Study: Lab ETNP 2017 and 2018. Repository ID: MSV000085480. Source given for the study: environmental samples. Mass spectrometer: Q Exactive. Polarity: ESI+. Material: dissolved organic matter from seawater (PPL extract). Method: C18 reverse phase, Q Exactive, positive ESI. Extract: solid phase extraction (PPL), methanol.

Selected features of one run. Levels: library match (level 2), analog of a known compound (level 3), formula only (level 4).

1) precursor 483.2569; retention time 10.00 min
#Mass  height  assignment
483.2567  100  C23H40NaO9+ precursor
225.1099  25  C10H18NaO4+
281.1358  22  C13H22NaO5+
125.0962  6  C8H13O+
259.1539  3  C13H23O5+
97.1013  3  C7H13+
189.1120  3  C9H17O4+
203.1278  3  C10H19O4+
135.0804  1  C9H11O+
107.0856  1  C8H11+
C23H40NaO9+; most likely C23H40O9 as [M+Na]+. No structure assigned. Class: Glycerolipids. Confidence 0.99.

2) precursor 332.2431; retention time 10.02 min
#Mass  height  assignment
205.1588  100  C14H21O+
187.1482  99  C14H19+
237.1850  97  C15H25O2+
95.0856  22  C7H11+
121.1012  21  C9H13+
81.0700  19  C6H9+
189.1637  16  C14H21+
109.1012  16  C8H13+
283.1903  14  C16H27O4+
207.1745  13  C14H23O+
The ion is C17H34NO5+. Confidence 1.00.

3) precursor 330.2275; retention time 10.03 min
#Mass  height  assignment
144.0655  100  C6H10NO3+
176.0917  60  C7H14NO4+
116.0706  59  C5H10NO2+
84.0445  36  C4H6NO+
158.0812  30  C7H12NO3+
98.0600  28  C5H8NO+
159.0652  7  C7H11O4+
95.0855  5  C7H11+
270.2061  4
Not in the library, but it fragments like aminoadipic-acid-C10:0 (CCCCCCCCCC(=O)NC(CCCC(=O)O)C(=O)O) offset by +14.0157 = +CH2. 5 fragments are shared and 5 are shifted. Likely C17H31NO5, observed as [M+H]+. Reads as one more CH2 (methylated form or homolog). The scaffold is a hypothesis.

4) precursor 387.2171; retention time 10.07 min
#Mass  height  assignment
387.2159  100  C23H31O5+ precursor
369.2051  14  C23H29O4+
355.1894  13  C22H27O4+
119.0855  12  C9H11+
157.1007  11  C12H13+
121.1014  10  C9H13+
145.1008  9  C11H13+
109.0649  9  C7H9O+
133.1012  9  C10H13+
327.1943  9  C21H27O3+
The ion is C23H31O5+. Confidence 0.99.

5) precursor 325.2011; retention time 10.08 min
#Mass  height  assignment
209.1171  100  C12H17O3+
237.1120  86  C13H17O4+
269.1379  18  C14H21O5+
153.0545  9  C8H9O3+
293.1741  7  C17H25O4+
191.1065  6  C12H15O2+
181.0494  6  C9H9O4+
111.0439  6  C6H7O2+
325.2009  4  C18H29O5+ precursor
Ion formula probably C18H29O5+. Confidence 0.84.

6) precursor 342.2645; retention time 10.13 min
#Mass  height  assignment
342.2639  100  C19H36NO4+ precursor
292.2270  89  C18H30NO2+
310.2374  79  C18H32NO3+
158.1541  73  C9H20NO+
97.1013  40  C7H13+
95.0856  39  C7H11+
81.0700  34  C6H9+
125.0961  27  C8H13O+
83.0857  27  C6H11+
93.0698  24  C7H9+
The ion is C19H36NO4+. Confidence 0.99.

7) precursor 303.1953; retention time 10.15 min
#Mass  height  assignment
121.1012  100  C9H13+
303.1953  52  C19H27O3+ precursor
257.1901  44  C18H25O+
275.2004  41  C18H27O2+
191.1067  35  C12H15O2+
243.1743  29  C17H23O+
163.1119  25  C11H15O+
173.0963  23  C12H13O+
171.1169  19  C13H15+
203.1431  17  C14H19O+
The ion is C19H27O3+. Confidence 0.99.

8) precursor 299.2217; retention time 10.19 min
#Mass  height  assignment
267.1954  100  C16H27O3+
249.1849  57  C16H25O2+
137.0961  21  C9H13O+
85.0649  11  C5H9O+
123.0805  10  C8H11O+
95.0856  8  C7H11+
281.2116  7  C17H29O3+
81.0701  6  C6H9+
141.0910  6  C8H13O2+
107.0856  4  C8H11+
C17H31O4+; most likely C17H30O4 as [M+H]+. No structure assigned. Confidence 0.96.

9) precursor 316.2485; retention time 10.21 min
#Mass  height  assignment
267.1953  100  C16H27O3+
249.1849  39  C16H25O2+
151.1118  32  C10H15O+
281.2109  19  C17H29O3+
99.0805  14  C6H11O+
221.1902  7  C15H25O+
95.0855  6  C7H11+
137.0960  5  C9H13O+
203.1795  5  C15H23+
133.1012  5  C10H13+
The ion is C17H34NO4+. Confidence 1.00.

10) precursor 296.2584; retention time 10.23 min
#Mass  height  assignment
279.2317  100  C18H31O2+
95.0856  80  C7H11+
109.1012  79  C8H13+
81.0701  75  C6H9+
127.1117  56  C8H15O+
135.1168  53  C10H15+
261.2210  50  C18H29O+
123.1169  40  C9H15+
121.1014  36  C9H13+
107.0856  34  C8H11+
The ion is C18H34NO2+. Class: Fatty Acyls. Confidence 1.00.

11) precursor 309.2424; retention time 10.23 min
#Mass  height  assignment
277.2158  100  C18H29O2+
115.0390  62  C5H7O3+
81.0699  48  C6H9+
93.0699  47  C7H9+
147.1167  44  C11H15+
95.0857  41  C7H11+
221.1168  38
107.0855  37  C8H11+
121.1011  33  C9H13+
119.0855  32  C9H11+
The ion is C19H33O3+. Class: Fatty Acyls. Confidence 1.00.

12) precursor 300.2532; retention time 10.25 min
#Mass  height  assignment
268.2269  100  C16H30NO2+
95.0855  15  C7H11+
103.0389  15  C4H7O3+
81.0702  15  C6H9+
282.2792  14
130.1591  13  C8H20N+
109.1012  12  C8H13+
135.1168  12  C10H15+
121.1013  12  C9H13+
83.0857  11  C6H11+
C17H34NO3+; most likely C17H33NO3 as [M+H]+. No structure assigned. Confidence 0.97.

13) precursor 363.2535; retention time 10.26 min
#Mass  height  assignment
127.1118  100  C8H15O+
277.1807  79  C17H25O3+
147.1167  66  C11H15+
155.1063  62  C9H15O2+
159.1174  48  C12H15+
345.2072  43
175.1116  43  C12H15O+
109.1013  40  C8H13+
173.1328  38  C13H17+
119.0856  37  C9H11+
The ion is C22H35O4+. Confidence 1.00.

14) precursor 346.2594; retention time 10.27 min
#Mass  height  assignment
251.2005  100  C16H27O2+
201.1638  59  C15H21+
219.1745  57  C15H23O+
265.1797  23  C16H25O3+
95.0855  22  C7H11+
297.2057  18  C17H29O4+
81.0700  18  C6H9+
139.0753  18  C8H11O2+
109.1012  17  C8H13+
135.1168  17  C10H15+
The ion is C18H36NO5+. Confidence 1.00.

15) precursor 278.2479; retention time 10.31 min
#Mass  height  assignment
95.0856  100  C7H11+
81.0701  94  C6H9+
261.2212  75  C18H29O+
109.1012  54  C8H13+
243.2107  48  C18H27+
121.1012  37  C9H13+
107.0855  33  C8H11+
135.1168  32  C10H15+
93.0699  31  C7H9+
278.2476  31  C18H32NO+ precursor
The ion is C18H32NO+. Confidence 0.96.

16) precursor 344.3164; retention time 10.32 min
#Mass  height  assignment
88.0758  100  C4H10NO+
283.2629  58  C18H35O2+
344.3159  56  C20H42NO3+ precursor
106.0863  27  C4H12NO2+
277.2164  10
95.0856  7  C7H11+
116.0702  7  C5H10NO2+
135.1168  7  C10H15+
109.1012  7  C8H13+
144.0655  7
C20H42NO3+; most likely C20H41NO3 as [M+H]+. No structure assigned. Class: Fatty Acyls. Confidence 0.96.
Chance of each structure for C20H41NO3 [M+H]+: 45% N,N-bis(2-hydroxyethyl)hexadecanamide, CCCCCCCCCCCCCCCC(=O)N(CCO)CCO | 5% 2-(2-hydroxyethylamino)ethyl hexadecanoate, CCCCCCCCCCCCCCCC(=O)OCCNCCO (in silico) | 50% not listed

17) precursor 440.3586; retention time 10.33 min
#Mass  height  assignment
89.0597  100  C4H9O2+
133.0859  53  C6H13O3+
85.1013  26  C6H13+
423.3315  20  C22H47O7+
283.1749  17  C12H27O7+
177.1122  17  C8H17O4+
229.2161  9  C14H29O2+
C22H50NO7+; most likely C22H46O7 as [M+NH4]+. No structure assigned. Class: Organooxygen compounds. Confidence 1.00.
Chance of each structure for C22H46O7 [M+NH4]+: 45% CCCCCCCCCCOCCOCCOCCOCCOCCOCCO | 6% CC(C)CCCCCCCOCCOCCOCCOCCOCCOCCO | 49% not listed

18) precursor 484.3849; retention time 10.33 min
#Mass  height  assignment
89.0598  100  C4H9O2+
133.0860  64  C6H13O3+
85.1014  26  C6H13+
177.1125  13  C8H17O4+
229.2164  11  C14H29O2+
467.3590  11  C24H51O8+
93.0697  7  C7H9+
109.1011  6  C8H13+
327.2018  6  C14H31O8+
83.0858  6  C6H11+
C24H54NO8+; most likely C24H50O8 as [M+NH4]+. No structure assigned. Class: Organooxygen compounds. Confidence 0.98.
Chance of each structure for C24H50O8 [M+NH4]+: 50% CCCCCCCCCCOCCOCCOCCOCCOCCOCCOCCO | 50% not listed

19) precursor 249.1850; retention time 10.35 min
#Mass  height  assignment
249.1850  100  C16H25O2+ precursor
133.1013  77  C10H13+
203.1794  70  C15H23+
193.0858  42
147.1171  42  C11H15+
119.0856  38  C9H11+
91.0542  28  C7H7+
217.1223  25
231.1754  21
193.1223  21  C12H17O2+
The ion is C16H25O2+. Confidence 1.00.

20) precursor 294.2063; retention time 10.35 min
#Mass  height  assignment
221.1172  100  C13H17O3+
203.1065  43
161.0961  41  C11H13O+
165.0545  22  C9H9O3+
175.1117  11  C12H15O+
179.1065  11  C11H15O2+
The ion is C17H28NO3+. Class: Benzene and substituted derivatives. Confidence 1.00.

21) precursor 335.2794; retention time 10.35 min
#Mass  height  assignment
89.0598  100
133.0859  34
85.1013  24
195.1227  17  C8H19O5+
107.0703  6  C4H11O3+
177.1123  6
151.0967  4  C6H15O4+
335.2747  4
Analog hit: Tetraethyleneglycol monobutyl ether | CCCCOCCOCCOCCOCCO | [M+H]+ | delta +84.0939 | +C6H12. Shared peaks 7, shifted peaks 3. That gives C18H38O5 ([M+H]+). Treat the relationship as a lead only.

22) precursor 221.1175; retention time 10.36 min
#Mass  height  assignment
165.0546  100  C9H9O3+
221.1173  88  C13H17O3+ precursor
179.1066  83  C11H15O2+
161.0961  73  C11H13O+
175.1118  19  C12H15O+
137.0597  16  C8H9O2+
203.1066  16  C13H15O2+
193.1223  5  C12H17O2+
The ion is C13H17O3+. Confidence 1.00.

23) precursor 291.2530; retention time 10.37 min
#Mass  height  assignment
89.0598  100
151.0966  32  C6H15O4+
85.1013  26  C6H13+
133.0859  22
107.0703  7  C4H11O3+
C16H35O4+; most likely C16H34O4 as [M+H]+. No structure assigned. Class: Organooxygen compounds. Confidence 0.99.
Chance of each structure for C16H34O4 [M+H]+: 30% 2-[2-(2-decoxyethoxy)ethoxy]ethanol, CCCCCCCCCCOCCOCCOCCO | 16% 2-[2-[2-(8-methylnonoxy)ethoxy]ethoxy]ethanol, CC(C)CCCCCCCOCCOCCOCCO | 6% 2-[2-[2-(7-methylnonoxy)ethoxy]ethoxy]ethanol, CCC(C)CCCCCCOCCOCCOCCO | 6% 2-[2-[2-(3-methylnonoxy)ethoxy]ethoxy]ethanol, CCCCCCC(C)CCOCCOCCOCCO | 42% not listed

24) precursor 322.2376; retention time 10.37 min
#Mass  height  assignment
185.1535  100  C11H21O2+
155.1428  57  C10H19O+
87.0442  35  C4H7O2+
278.1916  23
322.2389  16  C19H32NO3+ precursor
123.1166  16  C9H15+
81.0701  16  C6H9+
290.1817  15
83.0855  14  C6H11+
95.0858  13  C7H11+
Ion formula probably C19H32NO3+. Confidence 0.84.

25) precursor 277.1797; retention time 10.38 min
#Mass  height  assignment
221.1174  100  C13H17O3+
161.0962  89  C11H13O+
203.1066  66  C13H15O2+
165.0547  49  C9H9O3+
179.1067  32  C11H15O2+
175.1117  24  C12H15O+
219.1373  11  C14H19O2+
277.1798  11  C17H25O3+ precursor
93.0697  8  C7H9+
163.0752  8  C10H11O2+
The ion is C17H25O3+. Confidence 1.00.

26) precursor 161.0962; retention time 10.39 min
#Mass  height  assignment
161.0960  100  C11H13O+ precursor
105.0698  27  C8H9+
119.0857  27  C9H11+
133.1013  26  C10H13+
79.0545  5  C6H7+
91.0543  5  C7H7+
133.0644  4  C9H9O+
146.0731  4  C10H10O+•
The ion is C11H13O+. Confidence 1.00.

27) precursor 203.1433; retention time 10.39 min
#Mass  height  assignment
203.1431  100  C14H19O+ precursor
185.1325  29  C14H17+
170.1090  11  C13H14+•
157.1013  5  C12H13+
119.0855  2  C9H11+
161.1325  2  C12H17+
The ion is C14H19O+. Confidence 1.00.

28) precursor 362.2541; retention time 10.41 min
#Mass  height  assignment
111.0440  100  C6H7O2+
161.0808  56  C7H13O4+
143.0703  49  C7H11O3+
129.0546  47  C6H9O3+
115.0753  44  C6H11O2+
153.1274  39  C10H17O+
185.1536  25  C11H21O2+
135.1167  21  C10H15+
101.0597  21  C5H9O2+
331.2113  16  C17H31O6+
The ion is C18H36NO6+. Class: Fatty Acyls. Confidence 1.00.

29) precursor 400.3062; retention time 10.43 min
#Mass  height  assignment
271.1538  100  C14H23O5+
121.0648  47  C8H9O+
165.0910  33  C10H13O2+
89.0598  31
133.0859  18
199.0729  18
209.1173  9  C12H17O3+
383.2790  8  C22H39O5+
200.0764  8
300.1647  7
The ion is C22H42NO5+. Confidence 1.00.

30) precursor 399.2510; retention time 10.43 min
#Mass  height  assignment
199.0730  100  C6H16O5P+
299.1615  41  C12H28O6P+ (*OP(=O)(OCCOCCCC)OCCOCCCC)
101.0961  31  C6H13O+ (*CCOCCCC)
83.0857  22  C6H11+
143.0105  15  C2H8O5P+
98.9842  13  H4O4P+
399.2552  8  C18H40O7P+ precursor
124.9998  6  C2H6O4P+
358.1495  6
Neutral formula C18H39O7P ([M+H]+); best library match Tri(butoxyethyl)phosphate, SMILES CCCCOCCOP(=O)(OCCOCCCC)OCCOCCCC. Class: Organic acids and derivatives / Organic phosphoric acids and derivatives.

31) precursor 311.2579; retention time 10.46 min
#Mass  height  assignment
279.2318  100  C18H31O2+
95.0855  62  C7H11+
81.0700  56  C6H9+
109.1012  45  C8H13+
261.2212  40  C18H29O+
153.0911  35
121.1012  31  C9H13+
135.1168  28  C10H15+
133.1011  28  C10H13+
107.0856  26  C8H11+
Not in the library, but it fragments like FA 18:2;O offset by +14.0157 = +CH2. (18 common, 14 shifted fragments) Formula C19H34O3, [M+H]+. The formula is firmer than the structure.

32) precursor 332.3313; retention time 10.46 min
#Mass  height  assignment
332.3309  100  C23H42N+ precursor
91.0542  43  C7H7+
240.2685  27  C16H34N+
Benzyl-dimethyl-tetradecylammonium, CCCCCCCCCCCCCC[N+](C)(C)Cc1ccccc1 or a close isomer (C23H42N, [M]+). Class: Benzene and substituted derivatives. Confidence 0.96.
Chance of each structure for C23H42N [M]+: 96% Benzyl-dimethyl-tetradecylammonium, CCCCCCCCCCCCCC[N+](C)(C)Cc1ccccc1 | 4% not listed

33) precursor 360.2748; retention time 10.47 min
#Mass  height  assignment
265.2160  100  C17H29O2+
279.1952  88  C17H27O3+
311.2213  50  C18H31O4+
153.0910  49  C9H13O2+
261.1848  40  C17H25O2+
215.1795  39  C16H23+
233.1899  33  C16H25O+
109.1012  26  C8H13+
95.0855  24  C7H11+
81.0700  24  C6H9+
The ion is C19H38NO5+. Confidence 1.00.

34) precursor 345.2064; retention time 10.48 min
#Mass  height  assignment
135.0441  100  C8H7O2+
313.2191  85
345.2048  68  C21H29O4+ precursor
129.0546  58  C6H9O3+
101.0597  51  C5H9O2+
161.0957  47  C11H13O+
313.1777  44
95.0857  27  C7H11+
267.1743  25  C19H23O+
296.2319  22
The ion is C21H29O4+. Confidence 1.00.

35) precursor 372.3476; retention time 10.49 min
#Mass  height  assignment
283.2629  100  C18H35O2+
372.3468  26  C22H46NO3+ precursor
97.1012  21  C7H13+
83.0857  14  C6H11+
81.0700  12  C6H9+
95.0855  11  C7H11+
319.2992  11  C22H39O+
111.1168  9  C8H15+
91.0575  8
109.1013  8  C8H13+
The ion is C22H46NO3+. Confidence 0.94.

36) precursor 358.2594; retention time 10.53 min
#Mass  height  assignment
144.0653  100  C6H10NO3+
116.0705  65  C5H10NO2+
176.0915  52  C7H14NO4+
84.0444  45  C4H6NO+
98.0599  31  C5H8NO+
158.0811  29  C7H12NO3+
159.0650  7  C7H11O4+
95.0854  6  C7H11+
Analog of aminoadipic-acid-C12:0 (CCCCCCCCCCCC(=O)NC(CCCC(=O)O)C(=O)O); mass difference +14.0157, +CH2. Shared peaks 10, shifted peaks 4. Ion C19H36NO5+, neutral C19H35NO5. Most simply one more CH2 (methylated form or homolog), position undetermined.

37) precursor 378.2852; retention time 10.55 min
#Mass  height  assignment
127.0754  100  C7H11O2+
297.2058  76  C17H29O4+
113.0598  52  C6H9O2+
153.1275  50  C10H17O+
265.1798  44  C16H25O3+
135.1169  32  C10H15+
95.0492  31  C6H7O+
185.1537  30  C11H21O2+
145.0860  30  C7H13O3+
85.0649  12  C5H9O+
C19H40NO6+; most likely C19H36O6 as [M+NH4]+. No structure assigned. Confidence 0.95.

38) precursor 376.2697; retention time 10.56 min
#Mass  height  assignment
189.1122  100  C9H17O4+
203.1279  62  C10H19O4+
111.0805  56  C7H11O+
143.0704  46  C7H11O3+
125.0962  36  C8H13O+
83.0857  34  C6H11+
157.0861  29  C8H13O3+
139.0754  24  C8H11O2+
125.0598  23  C7H9O2+
175.0967  23  C8H15O4+
The ion is C19H38NO6+. Class: Fatty Acyls. Confidence 0.99.
